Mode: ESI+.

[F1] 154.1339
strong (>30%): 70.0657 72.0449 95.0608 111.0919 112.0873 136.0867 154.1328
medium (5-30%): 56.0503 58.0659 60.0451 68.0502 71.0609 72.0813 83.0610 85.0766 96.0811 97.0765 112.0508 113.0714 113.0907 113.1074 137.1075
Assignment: The ion is C8H16N3+. Retention time: 631 s.
Assigned peaks: 56.0503: C3H6N+; 58.0659: C3H8N+; 68.0502: C4H6N+; 70.0657: C4H8N+; 71.0609: C3H7N2+; 72.0813: C4H10N+; 83.0610: C4H7N2+; 85.0766: C4H9N2+; 95.0608: C5H7N2+; 96.0811: C6H10N+; 97.0765: C5H9N2+; 111.0919: C6H11N2+; 112.0873: C5H10N3+; 113.1074: C6H13N2+; 137.1075: C8H13N2+; 154.1328: precursor

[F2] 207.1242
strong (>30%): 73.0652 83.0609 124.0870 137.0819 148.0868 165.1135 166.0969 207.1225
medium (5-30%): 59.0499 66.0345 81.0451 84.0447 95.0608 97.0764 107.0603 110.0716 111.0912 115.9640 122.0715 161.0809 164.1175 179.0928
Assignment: Level 3: C10H11N3O | [M+NH4]+ | CC1CC=NN1C(=O)c1cccnc1 or isomer Ambiguous: Azolimine (Cn1c(O)cn(-c2ccccc2)c1=N) fits too. Belongs to Pyridines and derivatives. Retention time: 632 s.
Assigned peaks: 66.0345: C4H4N+; 83.0609: C4H7N2+; 84.0447: C4H6NO+; 124.0870: C6H10N3+; 148.0868: C8H10N3+; 165.1135: C8H13N4+; 166.0969: C8H12N3O+; 207.1225: precursor

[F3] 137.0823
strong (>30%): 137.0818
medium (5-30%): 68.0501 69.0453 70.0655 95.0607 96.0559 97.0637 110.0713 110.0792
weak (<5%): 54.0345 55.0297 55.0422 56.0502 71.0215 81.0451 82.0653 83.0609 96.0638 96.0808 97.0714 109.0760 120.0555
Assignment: The ion is C6H9N4+. Retention time: 634 s.
Assigned peaks: 54.0345: C3H4N+; 55.0297: C2H3N2+; 56.0502: C3H6N+; 68.0501: C4H6N+; 69.0453: C3H5N2+; 70.0655: C4H8N+; 81.0451: C4H5N2+; 82.0653: C5H8N+; 83.0609: C4H7N2+; 95.0607: C5H7N2+; 96.0559: C4H6N3+; 110.0713: C5H8N3+; 120.0555: C6H6N3+; 137.0818: precursor

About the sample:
Acquired on: Q Exactive Plus
This injection: method: C18 reverse phase, positive mode, Q Exactive Plus; state: OK; setting: city: Norman; material: backyard soil; extract: methanol/dichloromethane/ethyl acetate/acetonitrile 1:1:1:1
Project: Universtiy of Oklahoma USA soils 2019
MassIVE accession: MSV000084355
